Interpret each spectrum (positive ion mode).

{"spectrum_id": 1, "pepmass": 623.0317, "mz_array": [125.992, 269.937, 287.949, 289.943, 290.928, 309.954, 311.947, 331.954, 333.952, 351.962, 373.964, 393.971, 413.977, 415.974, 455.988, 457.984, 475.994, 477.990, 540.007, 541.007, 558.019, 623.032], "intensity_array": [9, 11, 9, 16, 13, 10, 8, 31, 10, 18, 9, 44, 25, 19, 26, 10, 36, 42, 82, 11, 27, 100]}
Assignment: No annotation. Retention time: 251 s.

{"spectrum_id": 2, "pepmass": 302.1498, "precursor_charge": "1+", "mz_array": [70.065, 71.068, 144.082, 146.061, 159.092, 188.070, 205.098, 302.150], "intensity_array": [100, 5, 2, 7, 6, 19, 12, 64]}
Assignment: C16H20N3O3+; most likely C16H19N3O3 as [M+H]+. No structure assigned. Class: Carboxylic acids and derivatives. Retention time: 296 s.
Structure candidates for C16H19N3O3 [M+H]+, most likely first: prolyltryptophan, O=C(O)C(Cc1c[nH]c2ccccc12)NC(=O)C1CCCN1 (0.53); something else (0.47)
Peaks: 302.150: precursor; 205.098: C11H13N2O2+ (C5H7NO lost); 188.070: C11H10NO2+; 159.092: C10H11N2+; 70.065: C4H8N+

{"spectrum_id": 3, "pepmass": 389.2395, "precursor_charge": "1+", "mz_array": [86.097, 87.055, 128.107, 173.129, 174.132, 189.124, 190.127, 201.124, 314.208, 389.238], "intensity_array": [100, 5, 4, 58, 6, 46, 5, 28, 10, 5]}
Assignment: C17H33N4O6+; most likely C17H32N4O6 as [M+H]+. No structure assigned. Class: Polypeptides. Retention time: 300 s.
Structure candidates for C17H32N4O6 [M+H]+, most likely first: CC(C)CC(NC(=O)C(N)CO)C(=O)NC(CC(C)C)C(=O)NCC(=O)O (in silico) (0.12); CCC(C)C(NC(=O)C(N)CO)C(=O)NC(CC(C)C)C(=O)NCC(=O)O (in silico) (0.03); something else (0.85)
Peaks: 389.238: precursor; 314.208: C15H28N3O4+ (C2H5NO2 lost); 201.124: C9H17N2O3+; 189.124: C8H17N2O3+; 173.129: C8H17N2O2+; 128.107: C7H14NO+; 87.055: C3H7N2O+; 86.097: C5H12N+

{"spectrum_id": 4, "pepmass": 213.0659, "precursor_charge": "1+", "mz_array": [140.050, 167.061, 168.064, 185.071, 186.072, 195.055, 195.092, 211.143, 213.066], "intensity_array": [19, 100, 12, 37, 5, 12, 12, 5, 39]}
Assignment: C12H9N2O2+; most likely C12H8N2O2 as [M+H]+. No structure assigned. Retention time: 301 s.
Structure candidates for C12H8N2O2 [M+H]+, most likely first: 9H-pyrido[3,4-b]indole-3-carboxylic acid, O=C(O)c1cc2c(cn1)[nH]c1ccccc12 (0.43); 9H-Pyrido[3,4-b]indole-1-carboxylic acid, O=C(O)c1nccc2c1[nH]c1ccccc12 (0.05); something else (0.52)
Peaks: 213.066: precursor; 195.055: C12H7N2O+ (H2O lost); 185.071: C11H9N2O+ (CO lost); 167.061: C11H7N2+ (CH2O2 lost); 140.050: C10H6N+ (C2H3NO2 lost)

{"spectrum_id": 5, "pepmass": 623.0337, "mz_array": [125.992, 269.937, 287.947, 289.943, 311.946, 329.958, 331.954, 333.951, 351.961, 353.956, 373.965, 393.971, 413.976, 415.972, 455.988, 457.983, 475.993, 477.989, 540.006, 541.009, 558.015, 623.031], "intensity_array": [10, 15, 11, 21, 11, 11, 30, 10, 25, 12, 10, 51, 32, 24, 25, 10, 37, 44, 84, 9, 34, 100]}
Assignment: No annotation. Retention time: 329 s.

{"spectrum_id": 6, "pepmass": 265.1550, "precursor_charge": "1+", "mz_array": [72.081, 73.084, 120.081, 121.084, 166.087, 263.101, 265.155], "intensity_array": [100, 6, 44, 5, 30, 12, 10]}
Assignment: Valylphenylalanine, C14H20N2O3, [M+H]+, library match (level 2). SMILES CC(C)C(N)C(=O)NC(Cc1ccccc1)C(=O)O A positional isomer or stereoisomer could give the same spectrum. Retention time: 337 s.
Peaks: 265.155: precursor; 166.087: C9H12NO2+ (*NC(Cc1ccccc1)C(=O)O); 120.081: C8H10N+ phenylalanine immonium; 72.081: C4H10N+ valine immonium

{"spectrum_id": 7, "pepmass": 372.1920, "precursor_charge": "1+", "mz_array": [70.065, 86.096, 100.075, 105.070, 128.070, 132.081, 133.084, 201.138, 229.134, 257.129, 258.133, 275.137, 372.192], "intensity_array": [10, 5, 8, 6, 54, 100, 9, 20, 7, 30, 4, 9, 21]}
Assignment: C20H26N3O4+; most likely C20H25N3O4 as [M+H]+. No structure assigned. Class: Carboxylic acids and derivatives. Retention time: 347 s.
Peaks: 372.192: precursor; 257.129: C15H17N2O2+; 229.134: C14H17N2O+; 201.138: C13H17N2+; 132.081: C9H10N+; 128.070: C6H10NO2+; 105.070: C8H9+; 100.075: C5H10NO+; 86.096: C5H12N+; 70.065: C4H8N+

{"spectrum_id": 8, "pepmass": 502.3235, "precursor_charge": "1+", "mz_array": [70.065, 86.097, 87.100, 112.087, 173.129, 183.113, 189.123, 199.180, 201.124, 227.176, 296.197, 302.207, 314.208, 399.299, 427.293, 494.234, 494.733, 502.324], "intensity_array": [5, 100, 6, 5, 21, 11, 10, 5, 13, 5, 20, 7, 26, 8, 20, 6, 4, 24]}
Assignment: C23H44N5O7+; most likely C23H43N5O7 as [M+H]+. No structure assigned. Class: Polypeptides. Retention time: 394 s.
Peaks: 502.324: precursor; 314.208: C15H28N3O4+; 302.207: C14H28N3O4+; 296.197: C15H26N3O3+; 199.180: C11H23N2O+; 189.123: C8H17N2O3+; 183.113: C9H15N2O2+; 173.129: C8H17N2O2+; 112.087: C5H10N3+; 86.097: C5H12N+; 70.065: C4H8N+

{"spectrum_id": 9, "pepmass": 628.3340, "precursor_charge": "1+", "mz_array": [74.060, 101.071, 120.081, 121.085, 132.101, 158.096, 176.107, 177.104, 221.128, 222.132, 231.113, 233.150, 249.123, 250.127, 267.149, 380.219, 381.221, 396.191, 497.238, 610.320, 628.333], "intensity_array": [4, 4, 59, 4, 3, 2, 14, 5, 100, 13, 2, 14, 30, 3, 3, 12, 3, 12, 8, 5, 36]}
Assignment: C32H46N5O8+; most likely C32H45N5O8 as [M+H]+. No structure assigned. Retention time: 458 s.
Structure candidates for C32H45N5O8 [M+H]+, most likely first: CC(C)CC(NC(=O)C(NC(=O)C(Cc1ccccc1)NC(=O)C(Cc1ccccc1)NC(=O)C(N)C(C)O)C(C)O)C(=O)O (in silico) (0.09); CCC(C)C(NC(=O)C(NC(=O)C(Cc1ccccc1)NC(=O)C(Cc1ccccc1)NC(=O)C(N)C(C)O)C(C)O)C(=O)O (in silico) (0.08); something else (0.83)
Peaks: 628.333: precursor; 497.238: C26H33N4O6+; 396.191: C22H26N3O4+; 249.123: C13H17N2O3+; 233.150: C10H21N2O4+; 221.128: C12H17N2O2+; 176.107: C11H14NO+; 120.081: C8H10N+; 74.060: C3H8NO+

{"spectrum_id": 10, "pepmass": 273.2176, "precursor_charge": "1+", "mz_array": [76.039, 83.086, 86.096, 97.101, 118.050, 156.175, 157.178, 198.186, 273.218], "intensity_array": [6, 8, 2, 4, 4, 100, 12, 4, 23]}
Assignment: C14H29N2O3+; most likely C14H28N2O3 as [M+H]+. No structure assigned. Retention time: 478 s.
Structure candidates for C14H28N2O3 [M+H]+, most likely first: CCCCCCCCCC(N)CC(=O)NCC(=O)O (in silico) (0.21); something else (0.79)
Peaks: 273.218: precursor; 198.186: C12H24NO+ (C2H5NO2 lost); 156.175: C10H22N+; 97.101: C7H13+; 83.086: C6H11+; 76.039: C2H6NO2+

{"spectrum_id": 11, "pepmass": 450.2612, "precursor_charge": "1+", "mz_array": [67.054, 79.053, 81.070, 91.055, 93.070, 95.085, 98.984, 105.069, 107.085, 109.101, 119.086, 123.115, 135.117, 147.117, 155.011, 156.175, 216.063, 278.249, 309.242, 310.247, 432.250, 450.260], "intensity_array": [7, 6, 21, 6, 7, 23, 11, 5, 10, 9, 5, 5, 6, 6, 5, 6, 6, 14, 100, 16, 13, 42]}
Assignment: lysophosphatidylethanolamine; LPE 16:2; C21H40NO7P; [M+H]+. Double-bond position and branching are not determined. Retention time: 569 s.
Peaks: 450.260: precursor; 432.250: C21H39NO6P+ (H2O lost); 309.242: C19H33O3+; 278.249: C18H32NO+; 216.063: C5H15NO6P+; 156.175: C10H22N+; 155.011: C3H8O5P+; 147.117: C11H15+; 135.117: C10H15+; 119.086: C9H11+; 109.101: C8H13+; 107.085: C8H11+; 105.069: C8H9+; 98.984: H4O4P+; 95.085: C7H11+; 93.070: C7H9+; 91.055: C7H7+; 81.070: C6H9+; 79.053: C6H7+; 67.054: C5H7+

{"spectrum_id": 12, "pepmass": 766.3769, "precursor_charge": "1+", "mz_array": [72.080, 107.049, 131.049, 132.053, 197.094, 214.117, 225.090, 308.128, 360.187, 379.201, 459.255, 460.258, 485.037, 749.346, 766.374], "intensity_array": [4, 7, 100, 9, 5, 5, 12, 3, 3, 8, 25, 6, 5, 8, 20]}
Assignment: C38H52N7O10+; most likely C38H51N7O10 as [M+H]+. No structure assigned. Retention time: 582 s.
Structure candidates for C38H51N7O10 [M+H]+, most likely first: Alterochromide A', CC(C)CC1NC(=O)C(CC(N)=O)NC(=O)C(CC(N)=O)NC(=O)C(C(C)C)NC(=O)C(NC(=O)C=CC=CC=CC=Cc2ccc(O)cc2)C(C)OC1=O (0.09); Alterochromide A, CCC(C)C1NC(=O)C(CC(N)=O)NC(=O)C(CC(N)=O)NC(=O)C(C(C)C)NC(=O)C(NC(=O)C=CC=CC=CC=Cc2ccc(O)cc2)C(C)OC1=O (0.03); something else (0.88)
Peaks: 766.374: precursor; 459.255: C19H35N6O7+; 379.201: C23H27N2O3+; 225.090: C15H13O2+; 131.049: C9H7O+; 107.049: C7H7O+

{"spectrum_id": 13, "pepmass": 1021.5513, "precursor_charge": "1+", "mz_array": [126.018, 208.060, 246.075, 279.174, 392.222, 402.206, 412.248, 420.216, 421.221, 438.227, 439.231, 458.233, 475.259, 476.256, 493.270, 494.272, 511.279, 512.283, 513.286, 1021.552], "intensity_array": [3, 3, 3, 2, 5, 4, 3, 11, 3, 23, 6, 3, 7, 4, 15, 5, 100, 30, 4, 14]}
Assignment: Ion formula C58H77N4O12+; adduct and structure open. Retention time: 586 s.
Peaks: 1021.552: precursor; 511.279: C29H39N2O6+; 438.227: C26H32NO5+; 420.216: C26H30NO4+; 402.206: C26H28NO3+; 392.222: C25H30NO3+

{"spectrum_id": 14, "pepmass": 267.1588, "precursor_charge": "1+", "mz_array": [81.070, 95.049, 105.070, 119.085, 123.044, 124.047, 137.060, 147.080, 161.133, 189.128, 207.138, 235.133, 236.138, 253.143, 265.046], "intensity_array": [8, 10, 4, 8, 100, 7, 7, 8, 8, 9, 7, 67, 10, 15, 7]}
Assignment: C15H23O4+; most likely C15H22O4 as [M+H]+. No structure assigned. Retention time: 587 s.
Peaks: 253.143: C14H21O4+ (CH2 lost); 235.133: C14H19O3+ (CH4O lost); 207.138: C13H19O2+ (C2H4O2 lost); 189.128: C13H17O+ (C2H6O3 lost); 161.133: C12H17+; 147.080: C10H11O+; 137.060: C8H9O2+; 123.044: C7H7O2+; 119.085: C9H11+; 105.070: C8H9+; 95.049: C6H7O+; 81.070: C6H9+

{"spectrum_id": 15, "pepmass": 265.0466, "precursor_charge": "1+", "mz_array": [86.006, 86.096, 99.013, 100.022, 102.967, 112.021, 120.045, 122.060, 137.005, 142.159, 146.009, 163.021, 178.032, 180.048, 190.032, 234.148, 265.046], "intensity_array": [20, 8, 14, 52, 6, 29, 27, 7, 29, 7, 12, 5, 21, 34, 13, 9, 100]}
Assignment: C12H13N2OS2+; most likely C12H12N2OS2 as [M+H]+. No structure assigned. Retention time: 592 s.
Structure candidates for C12H12N2OS2 [M+H]+, most likely first: Oc1ccccc1C1=NC(C2N=CCS2)CS1 (in silico) (0.15); something else (0.85)
Peaks: 265.046: precursor; 190.032: C10H8NOS+ (C2H5NS lost); 180.048: C9H10NOS+ (C3H3NS lost); 178.032: C9H8NOS+ (C3H5NS lost); 163.021: C9H7OS+; 146.009: C5H8NS2+; 137.005: C7H5OS+; 122.060: C7H8NO+; 120.045: C7H6NO+; 112.021: C5H6NS+; 102.967: C3H3S2+; 100.022: C4H6NS+; 86.006: C3H4NS+

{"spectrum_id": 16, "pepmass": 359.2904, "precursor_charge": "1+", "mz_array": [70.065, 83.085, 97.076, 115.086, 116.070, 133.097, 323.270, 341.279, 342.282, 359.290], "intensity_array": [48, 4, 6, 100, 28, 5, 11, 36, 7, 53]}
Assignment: Ion formula C19H39N2O4+; adduct and structure open. Retention time: 600 s.
Peaks: 359.290: precursor; 341.279: C19H37N2O3+ (H2O lost); 323.270: C19H35N2O2+ (2 H2O lost); 133.097: C5H13N2O2+; 116.070: C5H10NO2+; 115.086: C5H11N2O+; 97.076: C5H9N2+; 83.085: C6H11+; 70.065: C4H8N+

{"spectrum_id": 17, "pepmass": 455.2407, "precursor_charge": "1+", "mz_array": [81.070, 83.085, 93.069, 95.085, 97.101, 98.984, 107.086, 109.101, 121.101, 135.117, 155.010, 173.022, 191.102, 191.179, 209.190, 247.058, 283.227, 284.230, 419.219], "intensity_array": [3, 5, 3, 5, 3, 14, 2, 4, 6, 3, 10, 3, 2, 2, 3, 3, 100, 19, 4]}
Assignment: Lipid LPG 14:1 (C20H39O9P, [M+H]+); chains and positions are not fixed. Retention time: 622 s.
Peaks: 419.219: C20H36O7P+ (2 H2O lost); 283.227: C17H31O3+; 155.010: C3H8O5P+; 121.101: C9H13+; 109.101: C8H13+; 98.984: H4O4P+; 95.085: C7H11+; 83.085: C6H11+

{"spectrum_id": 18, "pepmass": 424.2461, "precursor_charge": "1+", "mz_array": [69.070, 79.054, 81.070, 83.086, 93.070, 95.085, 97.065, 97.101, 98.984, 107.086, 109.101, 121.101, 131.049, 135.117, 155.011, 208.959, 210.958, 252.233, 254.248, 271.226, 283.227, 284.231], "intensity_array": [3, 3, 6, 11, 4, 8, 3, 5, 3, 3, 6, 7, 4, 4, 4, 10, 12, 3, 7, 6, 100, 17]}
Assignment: Fragments are those of a lysophosphatidylethanolamine. Mass fits LPE 14:1, C19H38NO7P, as [M+H]+. Retention time: 625 s.
Peaks: 283.227: C17H31O3+; 271.226: C16H31O3+; 254.248: C16H32NO+; 135.117: C10H15+; 131.049: C9H7O+; 121.101: C9H13+; 109.101: C8H13+; 97.101: C7H13+; 95.085: C7H11+; 83.086: C6H11+; 81.070: C6H9+

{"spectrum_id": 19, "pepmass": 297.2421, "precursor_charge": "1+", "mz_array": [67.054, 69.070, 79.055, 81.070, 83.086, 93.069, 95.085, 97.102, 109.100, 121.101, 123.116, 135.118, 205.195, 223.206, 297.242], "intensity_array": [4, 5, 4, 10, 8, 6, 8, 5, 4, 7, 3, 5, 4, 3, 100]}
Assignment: Ion formula C18H33O3+; adduct and structure open. Retention time: 625 s.
Peaks: 297.242: precursor; 223.206: C15H27O+ (C3H6O2 lost); 205.195: C15H25+ (C3H8O3 lost); 135.118: C10H15+; 123.116: C9H15+; 121.101: C9H13+; 109.100: C8H13+; 97.102: C7H13+; 95.085: C7H11+; 93.069: C7H9+; 83.086: C6H11+; 81.070: C6H9+; 79.055: C6H7+; 69.070: C5H9+; 67.054: C5H7+

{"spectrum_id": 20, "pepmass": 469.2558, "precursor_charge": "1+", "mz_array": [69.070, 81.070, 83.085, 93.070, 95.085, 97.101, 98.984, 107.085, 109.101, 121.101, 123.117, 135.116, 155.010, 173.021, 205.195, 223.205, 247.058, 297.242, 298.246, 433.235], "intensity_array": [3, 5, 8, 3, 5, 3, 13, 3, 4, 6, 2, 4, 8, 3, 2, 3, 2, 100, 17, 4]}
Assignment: Ion formula C21H42O9P+; adduct and structure open. Retention time: 627 s.
Peaks: 433.235: C21H38O7P+ (2 H2O lost); 297.242: C18H33O3+; 155.010: C3H8O5P+; 121.101: C9H13+; 98.984: H4O4P+; 95.085: C7H11+; 83.085: C6H11+; 81.070: C6H9+

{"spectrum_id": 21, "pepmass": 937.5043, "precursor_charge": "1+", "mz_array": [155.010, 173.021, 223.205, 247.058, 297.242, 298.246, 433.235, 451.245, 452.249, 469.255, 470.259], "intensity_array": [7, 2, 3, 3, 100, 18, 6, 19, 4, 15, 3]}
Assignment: Ion formula C42H83O18P2+; adduct and structure open. Retention time: 629 s.
Peaks: 469.255: C21H42O9P+; 451.245: C21H40O8P+; 433.235: C21H38O7P+; 297.242: C18H33O3+; 155.010: C3H8O5P+

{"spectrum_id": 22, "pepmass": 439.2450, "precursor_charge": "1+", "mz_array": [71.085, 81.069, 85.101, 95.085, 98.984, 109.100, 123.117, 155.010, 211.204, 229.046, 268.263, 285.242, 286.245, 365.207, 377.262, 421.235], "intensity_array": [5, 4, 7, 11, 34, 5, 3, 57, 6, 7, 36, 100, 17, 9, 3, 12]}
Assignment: Ion formula C20H40O8P+; adduct and structure open. Class: Glycerophospholipids. Retention time: 631 s.
Peaks: 421.235: C20H38O7P+ (H2O lost); 365.207: C17H34O6P+ (C3H6O2 lost); 285.242: C17H33O3+; 229.046: C6H14O7P+; 155.010: C3H8O5P+; 109.100: C8H13+; 98.984: H4O4P+; 95.085: C7H11+; 85.101: C6H13+; 71.085: C5H11+

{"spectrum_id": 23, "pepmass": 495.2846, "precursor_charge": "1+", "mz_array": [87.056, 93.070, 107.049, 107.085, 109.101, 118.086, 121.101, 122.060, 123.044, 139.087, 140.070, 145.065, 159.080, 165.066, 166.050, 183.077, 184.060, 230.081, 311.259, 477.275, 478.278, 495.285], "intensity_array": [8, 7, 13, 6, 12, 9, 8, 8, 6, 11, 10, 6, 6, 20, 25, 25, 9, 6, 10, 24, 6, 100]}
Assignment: C29H39N2O5+; most likely C29H38N2O5 as [M+H]+. No structure assigned. Retention time: 638 s.
Structure candidates for C29H38N2O5 [M+H]+, most likely first: Ikarugamycin epoxide, CCC1C(C)CC2C3CC4C=CC(O)=C5C(=O)NC(CCCNC(=O)C=CCC4C3C3OC3C12)C5=O (0.13); Xanthobaccin C, CCC1CC2CC3C4CC=CC(=O)NCCCC5NC(=O)C(=C5O)C(=O)C=CC4CC(=O)C3C2C1C (0.13); something else (0.74)
Peaks: 495.285: precursor; 477.275: C29H37N2O4+ (H2O lost); 230.081: C13H12NO3+; 184.060: C8H10NO4+; 183.077: C8H11N2O3+; 166.050: C8H8NO3+; 165.066: C8H9N2O2+; 159.080: C11H11O+; 145.065: C10H9O+; 140.070: C7H10NO2+; 139.087: C7H11N2O+; 123.044: C7H7O2+; 122.060: C7H8NO+; 121.101: C9H13+; 118.086: C5H12NO2+; 109.101: C8H13+; 107.085: C8H11+; 107.049: C7H7O+; 93.070: C7H9+; 87.056: C3H7N2O+

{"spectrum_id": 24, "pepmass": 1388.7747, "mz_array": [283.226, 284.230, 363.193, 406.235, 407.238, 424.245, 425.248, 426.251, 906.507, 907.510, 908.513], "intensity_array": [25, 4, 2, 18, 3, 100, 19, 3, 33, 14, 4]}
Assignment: Unassigned. Retention time: 644 s.

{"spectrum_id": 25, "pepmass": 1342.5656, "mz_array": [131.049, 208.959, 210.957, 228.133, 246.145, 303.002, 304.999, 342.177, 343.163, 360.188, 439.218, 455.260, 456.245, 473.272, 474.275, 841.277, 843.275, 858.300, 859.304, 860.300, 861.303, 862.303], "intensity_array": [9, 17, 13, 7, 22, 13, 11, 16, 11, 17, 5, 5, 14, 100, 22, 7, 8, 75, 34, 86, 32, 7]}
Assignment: No annotation. Retention time: 645 s.

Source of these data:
Species: Pseudoalteromonas
Mass spectrometer: impact II
Study design: Reference dataset of bacterial culture extracts contributed to the microbeMASST library. It includes Burkholderia thailandensis isolates grown in culture and Vibrio coralliilyticus and Pseudoalteromonas strains isolated from coral. Culture medium blanks are included.
Sample metadata: extract: dried (lyophilized) material; material: bacterial culture from coral isolate
Repository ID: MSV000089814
